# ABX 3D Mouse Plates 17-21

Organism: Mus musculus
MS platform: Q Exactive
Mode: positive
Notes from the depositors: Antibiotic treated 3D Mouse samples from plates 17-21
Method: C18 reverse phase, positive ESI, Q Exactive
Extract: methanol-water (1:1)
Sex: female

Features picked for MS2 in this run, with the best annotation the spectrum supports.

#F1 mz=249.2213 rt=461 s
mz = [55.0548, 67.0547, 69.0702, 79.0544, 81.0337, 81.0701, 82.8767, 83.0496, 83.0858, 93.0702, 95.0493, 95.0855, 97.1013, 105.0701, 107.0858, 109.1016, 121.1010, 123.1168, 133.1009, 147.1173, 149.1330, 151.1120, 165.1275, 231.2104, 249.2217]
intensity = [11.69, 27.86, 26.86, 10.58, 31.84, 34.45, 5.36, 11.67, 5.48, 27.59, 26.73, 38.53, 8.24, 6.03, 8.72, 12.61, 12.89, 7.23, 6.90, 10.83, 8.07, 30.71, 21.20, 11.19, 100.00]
ion = ["C4H7+", "C5H7+", "C5H9+", "C6H7+", "C5H5O+", "C6H9+", "", "C5H7O+", "C6H11+", "C7H9+", "C6H7O+", "C7H11+", "C7H13+", "C8H9+", "C8H11+", "C8H13+", "C9H13+", "C9H15+", "C10H13+", "C11H15+", "C11H17+", "C10H15O+", "C11H17O+", "C17H27+", "C17H29O+ (precursor)"]
Call: Ion formula C17H29O+; adduct and structure open. Estimated probability 1.00.

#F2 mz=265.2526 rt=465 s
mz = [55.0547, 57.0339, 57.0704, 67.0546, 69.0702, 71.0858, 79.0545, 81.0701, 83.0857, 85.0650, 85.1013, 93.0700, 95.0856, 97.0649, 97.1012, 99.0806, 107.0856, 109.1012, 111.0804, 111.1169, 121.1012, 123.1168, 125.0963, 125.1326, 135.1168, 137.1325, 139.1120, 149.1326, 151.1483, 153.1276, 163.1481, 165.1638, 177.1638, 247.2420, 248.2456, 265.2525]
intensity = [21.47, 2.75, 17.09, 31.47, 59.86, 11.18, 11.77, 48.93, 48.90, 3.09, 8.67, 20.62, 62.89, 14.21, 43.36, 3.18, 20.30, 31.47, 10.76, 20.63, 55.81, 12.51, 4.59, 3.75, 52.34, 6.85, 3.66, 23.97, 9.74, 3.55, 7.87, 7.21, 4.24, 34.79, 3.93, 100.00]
ion = ["C4H7+", "C3H5O+", "C4H9+", "C5H7+", "C5H9+", "C5H11+", "C6H7+", "C6H9+", "C6H11+", "C5H9O+", "C6H13+", "C7H9+", "C7H11+", "C6H9O+", "C7H13+", "C6H11O+", "C8H11+", "C8H13+", "C7H11O+", "C8H15+", "C9H13+", "C9H15+", "C8H13O+", "C9H17+", "C10H15+", "C10H17+", "C9H15O+", "C11H17+", "C11H19+", "C10H17O+", "C12H19+", "C12H21+", "C13H21+", "C18H31+", "", "C18H33O+ (precursor)"]
Call: Ion formula C18H33O+; adduct and structure open. Estimated probability 1.00.

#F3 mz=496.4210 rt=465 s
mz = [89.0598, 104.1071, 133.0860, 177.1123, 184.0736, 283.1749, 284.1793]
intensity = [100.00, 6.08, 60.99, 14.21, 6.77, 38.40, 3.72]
ion = ["", "", "", "", "", "C12H27O7+", ""]
Call: Likely formula C26H54O7 ([M+NH4]+, ion C26H58NO7+). Estimated probability 0.91.
Ranked candidates for C26H54O7 [M+NH4]+: 3,6,9,12,15,18-Hexaoxadotriacontan-1-ol, CCCCCCCCCCCCCCOCCOCCOCCOCCOCCOCCO 0.30; CCCCCCCCCCCCC(C)OCCOCCOCCOCCOCCOCCO (in silico) 0.07; none of these 0.63

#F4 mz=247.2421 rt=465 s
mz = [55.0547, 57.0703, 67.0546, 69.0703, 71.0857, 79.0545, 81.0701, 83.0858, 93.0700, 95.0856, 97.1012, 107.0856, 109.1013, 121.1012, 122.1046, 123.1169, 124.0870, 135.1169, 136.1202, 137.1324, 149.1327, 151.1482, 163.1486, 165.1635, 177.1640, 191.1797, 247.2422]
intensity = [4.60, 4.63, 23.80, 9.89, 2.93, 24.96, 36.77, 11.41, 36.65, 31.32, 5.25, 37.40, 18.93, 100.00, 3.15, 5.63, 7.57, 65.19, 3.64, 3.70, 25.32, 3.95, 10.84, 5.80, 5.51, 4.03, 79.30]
ion = ["C4H7+", "C4H9+", "C5H7+", "C5H9+", "", "C6H7+", "C6H9+", "C6H11+", "C7H9+", "C7H11+", "C7H13+", "C8H11+", "C8H13+", "C9H13+", "", "C9H15+", "", "C10H15+", "", "", "C11H17+", "", "C12H19+", "C12H21+", "C13H21+", "C14H23+", "C18H31+ (precursor)"]
Call: Ion formula C18H31+; adduct and structure open. Estimated probability 1.00.

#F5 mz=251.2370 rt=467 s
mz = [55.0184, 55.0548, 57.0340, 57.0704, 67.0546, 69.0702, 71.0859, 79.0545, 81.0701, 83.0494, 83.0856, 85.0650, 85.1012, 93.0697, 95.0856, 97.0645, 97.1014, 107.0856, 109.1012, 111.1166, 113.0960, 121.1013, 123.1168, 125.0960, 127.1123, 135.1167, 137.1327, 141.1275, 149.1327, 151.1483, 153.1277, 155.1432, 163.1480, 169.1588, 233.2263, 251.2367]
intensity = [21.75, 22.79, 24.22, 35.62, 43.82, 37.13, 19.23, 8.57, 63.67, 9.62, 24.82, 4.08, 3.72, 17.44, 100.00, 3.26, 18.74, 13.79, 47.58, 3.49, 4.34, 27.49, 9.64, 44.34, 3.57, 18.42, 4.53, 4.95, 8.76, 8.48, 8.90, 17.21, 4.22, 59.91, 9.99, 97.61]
ion = ["C3H3O+", "C4H7+", "C3H5O+", "C4H9+", "C5H7+", "C5H9+", "C5H11+", "C6H7+", "C6H9+", "C5H7O+", "C6H11+", "C5H9O+", "", "C7H9+", "C7H11+", "", "C7H13+", "C8H11+", "C8H13+", "", "C7H13O+", "C9H13+", "C9H15+", "C8H13O+", "", "C10H15+", "C10H17+", "C9H17O+", "C11H17+", "C11H19+", "C10H17O+", "C10H19O+", "C12H19+", "C11H21O+", "C17H29+", "C17H31O+ (precursor)"]
Call: Ion formula C17H31O+; adduct and structure open. Estimated probability 1.00.

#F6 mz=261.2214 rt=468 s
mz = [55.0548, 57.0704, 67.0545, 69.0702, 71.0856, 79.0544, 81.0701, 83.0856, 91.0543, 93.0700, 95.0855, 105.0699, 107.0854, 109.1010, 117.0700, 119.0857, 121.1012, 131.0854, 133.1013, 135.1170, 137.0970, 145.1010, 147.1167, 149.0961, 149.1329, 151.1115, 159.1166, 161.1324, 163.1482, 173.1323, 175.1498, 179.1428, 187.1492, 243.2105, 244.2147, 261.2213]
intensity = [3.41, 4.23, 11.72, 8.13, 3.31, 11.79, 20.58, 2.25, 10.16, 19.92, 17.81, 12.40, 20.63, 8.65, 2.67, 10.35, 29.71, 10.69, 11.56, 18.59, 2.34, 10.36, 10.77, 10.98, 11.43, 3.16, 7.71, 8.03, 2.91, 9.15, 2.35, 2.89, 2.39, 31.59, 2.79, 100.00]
ion = ["C4H7+", "C4H9+", "C5H7+", "C5H9+", "C5H11+", "C6H7+", "C6H9+", "C6H11+", "C7H7+", "C7H9+", "C7H11+", "C8H9+", "C8H11+", "C8H13+", "C9H9+", "C9H11+", "C9H13+", "C10H11+", "C10H13+", "C10H15+", "C9H13O+", "C11H13+", "C11H15+", "C10H13O+", "C11H17+", "C10H15O+", "C12H15+", "C12H17+", "C12H19+", "C13H17+", "", "C12H19O+", "", "C18H27+", "", "C18H29O+ (precursor)"]
Call: Ion formula C18H29O+; adduct and structure open. Estimated probability 1.00.

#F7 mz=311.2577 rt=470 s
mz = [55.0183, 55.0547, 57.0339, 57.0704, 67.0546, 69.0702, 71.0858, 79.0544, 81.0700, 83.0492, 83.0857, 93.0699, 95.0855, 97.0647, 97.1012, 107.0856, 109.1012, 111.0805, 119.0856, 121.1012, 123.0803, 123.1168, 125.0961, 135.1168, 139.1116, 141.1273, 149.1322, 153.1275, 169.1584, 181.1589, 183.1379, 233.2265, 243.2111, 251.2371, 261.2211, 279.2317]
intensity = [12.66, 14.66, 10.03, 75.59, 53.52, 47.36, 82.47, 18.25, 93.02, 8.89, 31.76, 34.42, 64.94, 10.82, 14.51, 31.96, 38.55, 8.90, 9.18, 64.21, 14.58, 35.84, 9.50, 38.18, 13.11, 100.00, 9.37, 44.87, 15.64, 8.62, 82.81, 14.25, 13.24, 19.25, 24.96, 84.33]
ion = ["C3H3O+", "C4H7+", "C3H5O+", "C4H9+", "C5H7+", "C5H9+", "C5H11+", "C6H7+", "C6H9+", "C5H7O+", "C6H11+", "C7H9+", "C7H11+", "C6H9O+", "C7H13+", "C8H11+", "C8H13+", "C7H11O+", "C9H11+", "C9H13+", "C8H11O+", "C9H15+", "C8H13O+", "C10H15+", "C9H15O+", "C9H17O+", "C11H17+", "C10H17O+", "C11H21O+", "C12H21O+", "C11H19O2+", "C17H29+", "C18H27+", "C17H31O+", "C18H29O+", "C18H31O2+"]
Call: Ion formula C19H35O3+; adduct and structure open. Estimated probability 1.00.

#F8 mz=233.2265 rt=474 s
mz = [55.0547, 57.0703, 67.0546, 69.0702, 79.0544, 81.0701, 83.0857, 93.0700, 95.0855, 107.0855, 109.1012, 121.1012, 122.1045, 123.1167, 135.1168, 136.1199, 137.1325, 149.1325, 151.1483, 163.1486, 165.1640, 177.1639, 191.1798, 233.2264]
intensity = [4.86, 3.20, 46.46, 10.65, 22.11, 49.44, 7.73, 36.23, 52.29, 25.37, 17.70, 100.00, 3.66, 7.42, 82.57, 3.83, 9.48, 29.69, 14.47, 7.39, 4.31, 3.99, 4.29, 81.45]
ion = ["C4H7+", "", "C5H7+", "C5H9+", "C6H7+", "C6H9+", "C6H11+", "C7H9+", "C7H11+", "C8H11+", "C8H13+", "C9H13+", "", "C9H15+", "C10H15+", "", "C10H17+", "C11H17+", "C11H19+", "C12H19+", "C12H21+", "", "C14H23+", "C17H29+ (precursor)"]
Call: Ion formula C17H29+; adduct and structure open. Estimated probability 1.00.

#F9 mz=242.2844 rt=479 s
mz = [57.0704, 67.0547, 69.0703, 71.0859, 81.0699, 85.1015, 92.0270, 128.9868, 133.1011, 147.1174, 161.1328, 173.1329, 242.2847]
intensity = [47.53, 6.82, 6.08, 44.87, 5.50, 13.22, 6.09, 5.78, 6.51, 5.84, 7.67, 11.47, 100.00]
ion = ["C4H9+", "", "C5H9+", "C5H11+", "", "C6H13+", "", "", "", "", "", "", "C16H36N+ (precursor)"]
Call: Ion formula C16H36N+; adduct and structure open. Estimated probability 1.00.

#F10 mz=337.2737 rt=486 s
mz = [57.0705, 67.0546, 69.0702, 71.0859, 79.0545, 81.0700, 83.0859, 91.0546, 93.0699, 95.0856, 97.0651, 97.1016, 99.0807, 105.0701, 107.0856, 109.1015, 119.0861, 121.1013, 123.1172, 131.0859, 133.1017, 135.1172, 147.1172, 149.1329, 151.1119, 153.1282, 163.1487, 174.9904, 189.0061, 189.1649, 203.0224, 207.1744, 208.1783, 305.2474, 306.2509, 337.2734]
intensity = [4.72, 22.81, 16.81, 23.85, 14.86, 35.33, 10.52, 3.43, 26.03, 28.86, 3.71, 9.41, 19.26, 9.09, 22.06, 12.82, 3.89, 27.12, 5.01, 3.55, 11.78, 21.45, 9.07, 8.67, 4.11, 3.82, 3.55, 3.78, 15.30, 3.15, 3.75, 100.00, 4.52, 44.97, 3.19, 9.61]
ion = ["C4H9+", "C5H7+", "C5H9+", "C5H11+", "C6H7+", "C6H9+", "C6H11+", "", "C7H9+", "C7H11+", "", "C7H13+", "C6H11O+", "C8H9+", "C8H11+", "C8H13+", "", "C9H13+", "C9H15+", "", "C10H13+", "C10H15+", "C11H15+", "C11H17+", "C10H15O+", "", "", "", "", "", "", "C14H23O+", "", "C20H33O2+", "", "C21H37O3+ (precursor)"]
Call: Ion formula C21H37O3+; adduct and structure open. Estimated probability 0.99.

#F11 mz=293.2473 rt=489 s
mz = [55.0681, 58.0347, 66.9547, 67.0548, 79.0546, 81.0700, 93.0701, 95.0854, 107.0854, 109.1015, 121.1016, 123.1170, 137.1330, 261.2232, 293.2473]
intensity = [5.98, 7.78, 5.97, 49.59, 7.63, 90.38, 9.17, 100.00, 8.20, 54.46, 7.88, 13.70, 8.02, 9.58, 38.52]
ion = ["", "", "", "C5H7+", "C6H7+", "C6H9+", "C7H9+", "C7H11+", "C8H11+", "C8H13+", "C9H13+", "C9H15+", "C10H17+", "", "C19H33O2+ (precursor)"]
Call: Ion formula C19H33O2+; adduct and structure open. Estimated probability 1.00.

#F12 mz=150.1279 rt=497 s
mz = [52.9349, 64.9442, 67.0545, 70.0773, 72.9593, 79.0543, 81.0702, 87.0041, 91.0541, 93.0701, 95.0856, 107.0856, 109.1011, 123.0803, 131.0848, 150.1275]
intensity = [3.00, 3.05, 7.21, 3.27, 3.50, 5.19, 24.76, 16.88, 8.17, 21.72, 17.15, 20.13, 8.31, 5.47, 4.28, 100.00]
ion = ["", "", "C5H7+", "", "", "C6H7+", "C6H9+", "", "C7H7+", "C7H9+", "C7H11+", "C8H11+", "C8H13+", "", "", "C10H16N+ (precursor)"]
Call: Ion formula C10H16N+; adduct and structure open. Estimated probability 0.99.

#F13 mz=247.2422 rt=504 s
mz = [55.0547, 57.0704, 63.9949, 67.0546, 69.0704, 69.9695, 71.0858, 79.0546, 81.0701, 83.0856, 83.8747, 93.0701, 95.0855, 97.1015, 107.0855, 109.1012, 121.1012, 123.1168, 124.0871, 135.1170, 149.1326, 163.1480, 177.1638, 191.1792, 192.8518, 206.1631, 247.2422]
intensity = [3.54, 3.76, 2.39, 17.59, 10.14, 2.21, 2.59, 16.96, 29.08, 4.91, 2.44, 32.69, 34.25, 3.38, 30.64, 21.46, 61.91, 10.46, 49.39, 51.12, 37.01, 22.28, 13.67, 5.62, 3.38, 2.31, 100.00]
ion = ["C4H7+", "C4H9+", "", "C5H7+", "C5H9+", "", "C5H11+", "C6H7+", "C6H9+", "C6H11+", "", "C7H9+", "C7H11+", "C7H13+", "C8H11+", "C8H13+", "C9H13+", "C9H15+", "", "C10H15+", "C11H17+", "C12H19+", "C13H21+", "C14H23+", "", "", "C18H31+ (precursor)"]
Call: Ion formula C18H31+; adduct and structure open. Estimated probability 1.00.

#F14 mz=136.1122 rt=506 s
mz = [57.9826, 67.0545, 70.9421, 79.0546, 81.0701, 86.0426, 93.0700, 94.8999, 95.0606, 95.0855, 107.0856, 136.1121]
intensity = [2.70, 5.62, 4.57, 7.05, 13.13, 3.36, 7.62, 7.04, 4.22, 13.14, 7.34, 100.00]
ion = ["", "C5H7+", "", "C6H7+", "C6H9+", "", "C7H9+", "", "", "C7H11+", "C8H11+", "C9H14N+ (precursor)"]
Call: Ion formula C9H14N+; adduct and structure open. Estimated probability 0.98.

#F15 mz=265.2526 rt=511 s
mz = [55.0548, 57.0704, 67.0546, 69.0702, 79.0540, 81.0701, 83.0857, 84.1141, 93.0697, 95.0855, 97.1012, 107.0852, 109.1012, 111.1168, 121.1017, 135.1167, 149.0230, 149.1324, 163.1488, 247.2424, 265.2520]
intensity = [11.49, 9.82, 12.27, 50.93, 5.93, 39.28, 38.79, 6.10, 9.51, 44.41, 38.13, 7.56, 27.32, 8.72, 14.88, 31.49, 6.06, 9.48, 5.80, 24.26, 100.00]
ion = ["C4H7+", "C4H9+", "C5H7+", "C5H9+", "C6H7+", "C6H9+", "C6H11+", "", "C7H9+", "C7H11+", "C7H13+", "C8H11+", "C8H13+", "C8H15+", "C9H13+", "C10H15+", "", "C11H17+", "C12H19+", "C18H31+", "C18H33O+ (precursor)"]
Call: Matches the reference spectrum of FA 18:1: C18H34O2, ion [M+H-H2O]+.

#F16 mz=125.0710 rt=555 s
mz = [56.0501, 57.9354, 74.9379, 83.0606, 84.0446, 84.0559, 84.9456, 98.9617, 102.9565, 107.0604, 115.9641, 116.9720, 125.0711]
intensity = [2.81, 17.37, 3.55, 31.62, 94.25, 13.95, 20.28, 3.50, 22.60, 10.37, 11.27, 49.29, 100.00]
ion = ["", "", "", "C4H7N2+", "C4H6NO+", "", "", "", "", "C6H7N2+", "", "", "C6H9N2O+ (precursor)"]
Call: Ion formula C6H9N2O+; adduct and structure open. Estimated probability 0.99.

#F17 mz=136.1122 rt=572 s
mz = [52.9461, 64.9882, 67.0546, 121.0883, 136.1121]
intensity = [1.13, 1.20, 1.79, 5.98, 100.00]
ion = ["", "", "C5H7+", "C8H11N+•", "C9H14N+ (precursor)"]
Call: Ion formula C9H14N+; adduct and structure open. Estimated probability 1.00.

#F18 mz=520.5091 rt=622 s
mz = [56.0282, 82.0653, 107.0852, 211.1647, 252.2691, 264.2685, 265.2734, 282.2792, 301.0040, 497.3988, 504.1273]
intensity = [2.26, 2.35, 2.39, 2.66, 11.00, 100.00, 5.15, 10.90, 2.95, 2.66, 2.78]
ion = ["", "", "", "", "C17H34N+", "C18H34N+", "", "C18H36NO+", "", "", ""]
Call: ceramide; Cer 18:1;O2/16:0; C34H67NO3; [M+H-H2O]+. Double-bond positions are not determined.
